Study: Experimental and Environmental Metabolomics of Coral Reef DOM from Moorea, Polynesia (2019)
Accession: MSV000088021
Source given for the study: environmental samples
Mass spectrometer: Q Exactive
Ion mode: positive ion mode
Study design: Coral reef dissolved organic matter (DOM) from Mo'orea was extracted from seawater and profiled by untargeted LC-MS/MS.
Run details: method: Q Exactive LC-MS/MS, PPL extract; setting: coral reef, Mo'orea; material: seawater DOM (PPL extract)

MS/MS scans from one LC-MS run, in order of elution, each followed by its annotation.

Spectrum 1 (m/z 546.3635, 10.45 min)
above 10% of base peak: 103.039 [C4H7O3+] 87.044 [C4H7O2+] 131.070 [C6H11O3+] 121.065 [C8H9O+] 277.216 [C18H29O2+] 175.097 [C8H15O4+] 165.091 [C10H13O2+] 233.190 [C16H25O+] 89.060 [C4H9O2+] 417.212 [C20H33O9+].
Annotation?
Likely formula C28H48O9 ([M+NH4]+, ion C28H52NO9+). Likely class: Benzene and substituted derivatives. Estimated probability 1.00.
Ranked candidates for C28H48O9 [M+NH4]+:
  CC(C)(C)CC(C)(C)c1ccc(OCCOCCOCCOCCOCCOCCOCC(=O)O)cc1 (in silico): 22%
  CCCCCCCCc1ccc(OCCOCCOCCOCCOCCOCCOCC(=O)O)cc1: 6%
  not listed: 72%

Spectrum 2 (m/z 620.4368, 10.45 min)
above 10% of base peak: 89.060 [C4H9O2+] 133.086 [C6H13O3+] 277.216 [C18H29O2+] 233.190 [C16H25O+] 121.065 [C8H9O+] 177.112 [C8H17O4+] 87.044 [C4H7O2+] 165.091 [C10H13O2+] 603.411 [C32H59O10+] 147.081 [C10H11O+].
What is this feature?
Level 3: related to the [M+NH4]+ ion of Nonoxynol-9, CCCCCCCCCc1ccc(OCCOCCOCCOCCOCCOCCOCCOCCOCCO)cc1, with -CH2 (-14.0157 Da). Likely C32H58O10, observed as [M+NH4]+. Likely change: one CH2 fewer (demethylated form or lower homolog). Treat the relationship as a lead only.

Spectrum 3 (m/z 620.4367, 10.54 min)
above 10% of base peak: 89.060 [C4H9O2+] 133.086 [C6H13O3+] 277.217 [C18H29O2+] 233.190 [C16H25O+] 121.065 [C8H9O+] 177.113 [C8H17O4+] 87.044 [C4H7O2+] 165.091 [C10H13O2+] 603.411 [C32H59O10+] 147.081 [C10H11O+].
Identity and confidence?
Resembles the [M+NH4]+ spectrum of Nonoxynol-9 (CCCCCCCCCc1ccc(OCCOCCOCCOCCOCCOCCOCCOCCOCCO)cc1, m/z 634.4525); the precursor differs by -CH2. Ion C32H62NO10+, neutral C32H58O10. Reads as one CH2 fewer (demethylated form or lower homolog). The link is tentative.

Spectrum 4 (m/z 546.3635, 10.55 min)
above 10% of base peak: 103.039 [C4H7O3+] 87.044 [C4H7O2+] 131.070 [C6H11O3+] 277.217 [C18H29O2+] 121.065 [C8H9O+] 175.097 [C8H15O4+] 233.190 [C16H25O+] 165.091 [C10H13O2+] 89.060 [C4H9O2+] 417.212 [C20H33O9+].
What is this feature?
Likely formula C28H48O9 ([M+NH4]+, ion C28H52NO9+). Likely class: Benzene and substituted derivatives. Estimated probability 1.00.
Ranked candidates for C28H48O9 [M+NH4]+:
  CC(C)(C)CC(C)(C)c1ccc(OCCOCCOCCOCCOCCOCCOCC(=O)O)cc1 (in silico): 22%
  CCCCCCCCc1ccc(OCCOCCOCCOCCOCCOCCOCC(=O)O)cc1: 6%
  not listed: 72%

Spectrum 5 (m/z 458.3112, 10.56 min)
above 10% of base peak: 103.039 [C4H7O3+] 87.044 [C4H7O2+] 197.117 [C11H17O3+] 329.160 [C16H25O7+] 121.065 [C8H9O+] 135.080 [C9H11O+] 165.091 [C10H13O2+] 177.091 [C11H13O2+] 265.144 89.060.
What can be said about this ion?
Likely formula C24H40O7 ([M+NH4]+, ion C24H44NO7+). Estimated probability 0.83.
Ranked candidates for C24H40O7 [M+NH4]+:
  CC(C)(C)CC(C)(C)c1ccc(OCCOCCOCCOCCOCC(=O)O)cc1 (in silico): 12%
  CCCCCC(C)(C)c1ccc(OCCOCCOCCOCCOCC(=O)O)cc1: 10%
  not listed: 78%

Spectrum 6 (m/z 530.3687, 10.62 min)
below 10%: 133.086. above 10% of base peak: 87.044 [C4H7O2+] 530.370 [precursor] 121.065 [C8H9O+] 277.217 [C18H29O2+] 165.091 [C10H13O2+] 233.190 [C16H25O+] 131.070 [C6H11O3+] 89.060 147.081 [C10H11O+].
Annotation?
Likely formula C28H48O8 ([M+NH4]+, ion C28H52NO8+). Estimated probability 0.94.

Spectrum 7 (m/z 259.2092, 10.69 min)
below 10%: 87.026 [C4H7S+] 95.086 [C7H11+] 111.117 [C8H15+] 81.070 [C6H9+] 109.101 [C8H13+] 85.101 [C6H13+]. above 10% of base peak: 259.209 [precursor] 83.086 [C6H11+] 97.101 [C7H13+] 77.006 [C2H5OS+].
What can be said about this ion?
Likely formula C15H30OS ([M+H]+, ion C15H31OS+). Estimated probability 0.92.

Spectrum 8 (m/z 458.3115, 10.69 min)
above 10% of base peak: 117.055 [C5H9O3+] 103.039 [C4H7O3+] 87.044 [C4H7O2+] 121.065 [C8H9O+] 197.117 [C11H17O3+] 329.160 [C16H25O7+] 135.080 [C9H11O+] 165.091 [C10H13O2+] 156.102 [C8H14NO2+] 89.060.
Identity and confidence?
The ion is C24H44NO7+. Estimated probability 0.91.

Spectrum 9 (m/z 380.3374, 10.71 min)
below 10%: 151.097 [C6H15O4+]. above 10% of base peak: 89.060 195.123 [C8H19O5+] 363.311 [C20H43O5+] 133.086 85.101 [C6H13+] 380.332 156.102 [C8H14NO2+] 117.055 [C5H9O3+] 177.112.
Best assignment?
The ion is C20H46NO5+. Likely class: Organooxygen compounds. Estimated probability 1.00.

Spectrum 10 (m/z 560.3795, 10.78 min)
below 10%: 121.065 [C8H9O+] 165.091 [C10H13O2+] 87.044 [C4H7O2+] 147.080 [C10H11O+] 89.060. above 10% of base peak: 117.055 [C5H9O3+] 560.380 [precursor] 277.216 [C18H29O2+] 233.190 [C16H25O+] 161.081 [C7H13O4+].
Identity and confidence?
Likely formula C29H50O9 ([M+NH4]+, ion C29H54NO9+). Likely class: Benzene and substituted derivatives. Estimated probability 0.99.
Ranked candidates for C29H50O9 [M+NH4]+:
  COC(=O)COCCOCCOCCOCCOCCOCCOc1ccc(C(C)(C)CC(C)(C)C)cc1 (in silico): 22%
  CCCCCCCCc1ccc(OCCOCCOCCOCCOCCOCCOCC(=O)OC)cc1: 4%
  not listed: 74%

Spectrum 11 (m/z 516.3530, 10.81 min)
below 10%: 387.202 [C19H31O8+] 147.081 [C10H11O+] 87.044 [C4H7O2+]. above 10% of base peak: 117.055 [C5H9O3+] 516.353 [precursor] 277.217 [C18H29O2+] 121.065 [C8H9O+] 165.091 [C10H13O2+] 233.190 [C16H25O+] 161.081 [C7H13O4+].
What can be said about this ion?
Likely formula C27H46O8 ([M+NH4]+, ion C27H50NO8+). Likely class: Benzene and substituted derivatives. Estimated probability 1.00.
Ranked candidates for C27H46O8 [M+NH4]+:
  COC(=O)COCCOCCOCCOCCOCCOc1ccc(C(C)(C)CC(C)(C)C)cc1 (in silico): 23%
  not listed: 77%

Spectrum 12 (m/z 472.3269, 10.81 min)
below 10%: 233.190 [C16H25O+] 161.081 [C7H13O4+] 277.216 [C18H29O2+] 472.327 [precursor] 209.117 [C12H17O3+] 147.080 [C10H11O+]. above 10% of base peak: 117.055 [C5H9O3+] 121.065 [C8H9O+] 165.091 [C10H13O2+] 343.175 [C17H27O7+].
Identity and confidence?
The ion is C25H46NO7+. Likely class: Benzene and substituted derivatives. Estimated probability 1.00.

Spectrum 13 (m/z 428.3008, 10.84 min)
below 10%: 87.044 [C4H7O2+] 277.216 [C18H29O2+] 233.190 [C16H25O+] 221.117 428.301 [precursor] 135.080. above 10% of base peak: 117.055 [C5H9O3+] 299.149 [C15H23O6+] 165.091 [C10H13O2+] 121.065 [C8H9O+].
Annotation?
The ion is C23H42NO6+. Likely class: Benzene and substituted derivatives. Estimated probability 1.00.

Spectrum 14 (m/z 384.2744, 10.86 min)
below 10%: 121.065 [C8H9O+] 133.065 [C9H9O+] 135.080 165.091 105.070 149.060. above 10% of base peak: 117.055 [C5H9O3+] 255.123 [C13H19O5+] 177.091 [C11H13O2+] 149.096 [C10H13O+].
What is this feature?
Likely formula C21H34O5 ([M+NH4]+, ion C21H38NO5+). Likely class: Benzene and substituted derivatives. Estimated probability 0.99.
Ranked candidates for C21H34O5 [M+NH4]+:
  COC(=O)COCCOCCOc1ccc(C(C)(C)CC(C)(C)C)cc1 (in silico): 17%
  not listed: 83%

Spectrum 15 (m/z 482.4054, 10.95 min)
below 10%: 223.064 225.062 225.043. above 10% of base peak: 89.060 133.086 283.175 [C12H27O7+] 465.379 [C25H53O7+] 85.101 [C6H13+] 177.112 301.060.
Annotation?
Likely formula C25H52O7 ([M+NH4]+, ion C25H56NO7+). Likely class: Organooxygen compounds. Estimated probability 0.97.
Ranked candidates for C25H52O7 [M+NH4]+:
  CCCCCCCCCCCCCOCCOCCOCCOCCOCCOCCO: 30%
  CC(C)CCCCCCCCCCOCCOCCOCCOCCOCCOCCO: 9%
  not listed: 61%

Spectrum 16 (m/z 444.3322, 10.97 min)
above 10% of base peak: 87.044 [C4H7O2+] 315.181 [C16H27O6+] 121.065 [C8H9O+] 89.060 247.206 133.086 165.091 [C10H13O2+] 145.065 [C10H9O+] 131.070 [C6H11O3+] 363.253 [C22H35O4+].
What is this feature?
The ion is C24H46NO6+. Estimated probability 0.99.

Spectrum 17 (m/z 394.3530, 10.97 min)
below 10%: 151.097 [C6H15O4+] 107.070 [C4H11O3+] 111.117 99.117. above 10% of base peak: 89.060 195.123 [C8H19O5+] 377.327 [C21H45O5+] 133.086 85.101 [C6H13+] 177.112.
Identity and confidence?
Likely formula C21H44O5 ([M+NH4]+, ion C21H48NO5+). Likely class: Organooxygen compounds. Estimated probability 0.99.
Ranked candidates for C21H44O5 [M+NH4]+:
  2-[2-[2-(2-tridecoxyethoxy)ethoxy]ethoxy]ethanol, CCCCCCCCCCCCCOCCOCCOCCOCCO: 39%
  2-[2-[2-[2-(11-methyldodecoxy)ethoxy]ethoxy]ethoxy]ethanol, CC(C)CCCCCCCCCCOCCOCCOCCOCCO: 11%
  CCCCCCCCCC(C)CCOCCOCCOCCOCCO (in silico): 3%
  not listed: 47%

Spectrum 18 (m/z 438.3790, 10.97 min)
below 10%: 151.097 [C6H15O4+] 113.060 [C6H9O2+] 95.049 [C6H7O+] 195.123 [C8H19O5+]. above 10% of base peak: 89.060 133.086 239.148 [C10H23O6+] 421.353 [C23H49O6+] 85.101 [C6H13+] 177.112.
Best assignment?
Likely formula C23H48O6 ([M+NH4]+, ion C23H52NO6+). Likely class: Organooxygen compounds. Estimated probability 0.99.
Ranked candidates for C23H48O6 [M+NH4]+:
  2-[2-[2-[2-(2-tridecoxyethoxy)ethoxy]ethoxy]ethoxy]ethanol, CCCCCCCCCCCCCOCCOCCOCCOCCOCCO: 30%
  not listed: 70%

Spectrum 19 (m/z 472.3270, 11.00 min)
below 10%: 277.217 [C18H29O2+] 233.190 [C16H25O+] 472.324 [precursor] 343.175 [C17H27O7+] 161.081 [C7H13O4+] 209.117 [C12H17O3+] 135.081 [C9H11O+]. above 10% of base peak: 117.055 [C5H9O3+] 121.065 [C8H9O+] 165.091 [C10H13O2+].
Identity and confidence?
Likely formula C25H42O7 ([M+NH4]+, ion C25H46NO7+). Likely class: Benzene and substituted derivatives. Estimated probability 0.99.
Ranked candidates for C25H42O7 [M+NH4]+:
  COC(=O)COCCOCCOCCOCCOc1ccc(C(C)(C)CC(C)(C)C)cc1 (in silico): 21%
  CCCCCCCCc1ccc(OCCOCCOCCOCCOCC(=O)OC)cc1: 4%
  not listed: 75%

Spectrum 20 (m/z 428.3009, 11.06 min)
below 10%: 277.217 [C18H29O2+] 87.044 [C4H7O2+] 228.196 [C13H26NO2+] 229.200 233.190 [C16H25O+] 161.145. above 10% of base peak: 117.055 [C5H9O3+] 299.149 [C15H23O6+] 121.065 [C8H9O+] 165.091 [C10H13O2+].
What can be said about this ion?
Likely formula C23H38O6 ([M+NH4]+, ion C23H42NO6+). Likely class: Benzene and substituted derivatives. Estimated probability 0.97.
Ranked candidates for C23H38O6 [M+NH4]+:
  COC(=O)COCCOCCOCCOc1ccc(C(C)(C)CC(C)(C)C)cc1 (in silico): 20%
  CCCCCCCCc1ccc(OCCOCCOCCOCC(=O)OC)cc1: 4%
  not listed: 76%
